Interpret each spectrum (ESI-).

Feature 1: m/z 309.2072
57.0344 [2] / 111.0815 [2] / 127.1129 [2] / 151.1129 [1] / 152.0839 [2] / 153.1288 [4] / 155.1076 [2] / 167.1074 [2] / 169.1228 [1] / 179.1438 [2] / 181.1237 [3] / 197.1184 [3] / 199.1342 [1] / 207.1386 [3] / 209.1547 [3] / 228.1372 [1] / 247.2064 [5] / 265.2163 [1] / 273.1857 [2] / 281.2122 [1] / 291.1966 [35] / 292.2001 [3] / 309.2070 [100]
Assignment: The ion is C18H29O4-. Likely class: Fatty Acyls. Confidence 1.00. Collision energy 27.5.

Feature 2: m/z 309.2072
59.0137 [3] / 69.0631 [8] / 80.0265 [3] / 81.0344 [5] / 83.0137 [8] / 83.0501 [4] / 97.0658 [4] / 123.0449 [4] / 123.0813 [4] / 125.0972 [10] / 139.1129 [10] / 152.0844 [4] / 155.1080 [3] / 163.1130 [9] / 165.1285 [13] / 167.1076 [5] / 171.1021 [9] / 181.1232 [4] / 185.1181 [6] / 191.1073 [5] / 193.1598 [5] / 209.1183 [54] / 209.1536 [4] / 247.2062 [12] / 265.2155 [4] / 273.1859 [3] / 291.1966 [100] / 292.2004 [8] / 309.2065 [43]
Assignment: The ion is C18H29O4-. Likely class: Fatty Acyls. Confidence 1.00. Collision energy 27.5.

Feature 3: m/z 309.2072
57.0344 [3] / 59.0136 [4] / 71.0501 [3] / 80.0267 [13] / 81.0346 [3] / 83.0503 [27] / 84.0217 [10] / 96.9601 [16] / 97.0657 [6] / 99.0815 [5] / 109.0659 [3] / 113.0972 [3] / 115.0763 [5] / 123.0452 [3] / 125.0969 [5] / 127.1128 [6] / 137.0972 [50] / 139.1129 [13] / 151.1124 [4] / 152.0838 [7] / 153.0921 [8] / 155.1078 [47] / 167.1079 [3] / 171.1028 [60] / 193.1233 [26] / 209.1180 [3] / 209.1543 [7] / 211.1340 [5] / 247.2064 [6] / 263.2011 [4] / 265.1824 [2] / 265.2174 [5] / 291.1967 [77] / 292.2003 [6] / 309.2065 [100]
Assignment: The ion is C18H29O4-. Confidence 1.00. Collision energy 27.5.

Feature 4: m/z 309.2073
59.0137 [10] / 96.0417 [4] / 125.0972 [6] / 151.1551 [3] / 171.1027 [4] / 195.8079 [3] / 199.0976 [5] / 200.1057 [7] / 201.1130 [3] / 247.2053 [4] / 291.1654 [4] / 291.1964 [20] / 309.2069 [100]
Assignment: The ion is C18H29O4-. Confidence 1.00. Collision energy 27.5.

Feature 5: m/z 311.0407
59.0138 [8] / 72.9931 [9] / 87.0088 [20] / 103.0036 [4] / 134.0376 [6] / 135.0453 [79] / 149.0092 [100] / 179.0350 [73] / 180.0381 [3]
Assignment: C13H12O9, seen as [M-H]-. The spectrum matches caftaric acid, O=C(C=Cc1ccc(O)c(O)c1)OC(C(=O)O)C(O)C(=O)O (MSI level 2). Compound class: Phenylpropanoids and polyketides > Cinnamic acids and derivatives. Collision energy 27.5.

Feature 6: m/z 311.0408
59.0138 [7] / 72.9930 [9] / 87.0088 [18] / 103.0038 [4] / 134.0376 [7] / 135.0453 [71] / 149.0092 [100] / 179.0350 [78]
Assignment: [M-H]- of caftaric acid (C13H12O9); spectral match. C(=O)(O)C(OC(=O)C=Cc1ccc(O)c(O)c1)C(O)C(=O)O. Belongs to Cinnamic acids and derivatives. Collision energy 27.5.

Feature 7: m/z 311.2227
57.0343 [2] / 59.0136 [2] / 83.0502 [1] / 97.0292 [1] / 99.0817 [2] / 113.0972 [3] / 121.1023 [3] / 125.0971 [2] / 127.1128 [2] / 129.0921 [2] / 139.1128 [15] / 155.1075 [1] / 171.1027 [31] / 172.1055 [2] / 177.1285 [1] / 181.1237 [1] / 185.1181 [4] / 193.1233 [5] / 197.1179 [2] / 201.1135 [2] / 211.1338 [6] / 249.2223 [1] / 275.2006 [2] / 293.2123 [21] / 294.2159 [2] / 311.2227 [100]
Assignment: The ion is C18H31O4-. Likely class: Fatty Acyls. Confidence 1.00. Collision energy 27.5.

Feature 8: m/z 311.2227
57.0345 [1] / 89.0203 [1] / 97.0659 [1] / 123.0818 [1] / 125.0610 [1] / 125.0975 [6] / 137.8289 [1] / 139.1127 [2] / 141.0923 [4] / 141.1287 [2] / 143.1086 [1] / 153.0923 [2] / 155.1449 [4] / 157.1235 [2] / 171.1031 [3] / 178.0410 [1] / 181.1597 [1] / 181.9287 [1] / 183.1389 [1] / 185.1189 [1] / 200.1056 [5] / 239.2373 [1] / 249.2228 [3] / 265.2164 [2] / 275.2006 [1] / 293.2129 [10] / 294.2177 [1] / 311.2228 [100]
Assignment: The ion is C18H31O4-. Likely class: Fatty Acyls. Confidence 1.00. Collision energy 27.5.

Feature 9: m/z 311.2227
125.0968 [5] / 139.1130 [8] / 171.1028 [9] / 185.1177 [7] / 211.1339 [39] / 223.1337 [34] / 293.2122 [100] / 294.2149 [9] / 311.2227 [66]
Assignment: The ion is C18H31O4-. Confidence 1.00. Collision energy 27.5.

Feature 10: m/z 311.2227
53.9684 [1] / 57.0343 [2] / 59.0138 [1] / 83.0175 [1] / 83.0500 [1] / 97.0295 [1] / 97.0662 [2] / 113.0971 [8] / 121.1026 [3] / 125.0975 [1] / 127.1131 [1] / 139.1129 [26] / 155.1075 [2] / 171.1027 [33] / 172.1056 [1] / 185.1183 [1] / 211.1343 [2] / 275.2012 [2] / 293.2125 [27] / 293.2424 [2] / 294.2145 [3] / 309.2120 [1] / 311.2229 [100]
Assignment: The ion is C18H31O4-. Likely class: Fatty Acyls. Confidence 1.00. Collision energy 27.5.

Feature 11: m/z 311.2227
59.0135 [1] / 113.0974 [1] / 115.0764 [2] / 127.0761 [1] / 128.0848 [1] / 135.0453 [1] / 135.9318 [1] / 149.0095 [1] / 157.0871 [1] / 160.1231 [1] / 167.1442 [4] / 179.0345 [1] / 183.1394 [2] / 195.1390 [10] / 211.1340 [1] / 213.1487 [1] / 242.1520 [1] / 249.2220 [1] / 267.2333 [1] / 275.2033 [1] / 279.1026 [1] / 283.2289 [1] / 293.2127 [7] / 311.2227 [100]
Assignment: The ion is C18H31O4-. Likely class: Fatty Acyls. Confidence 1.00. Collision energy 27.5.

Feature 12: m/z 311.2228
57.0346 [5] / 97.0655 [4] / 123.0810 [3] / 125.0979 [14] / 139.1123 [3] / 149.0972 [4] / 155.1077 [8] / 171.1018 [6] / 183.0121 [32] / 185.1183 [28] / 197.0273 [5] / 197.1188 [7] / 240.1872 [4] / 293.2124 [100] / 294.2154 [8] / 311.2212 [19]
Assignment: The ion is C18H31O4-. Likely class: Fatty Acyls. Confidence 1.00. Collision energy 27.5.

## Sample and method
Species named by the depositors: Sagittaria trifolia
Instrument: Q Exactive
Dataset: Reference metabolome of Sagittaria trifolia, several tissues, redundant spectra removed
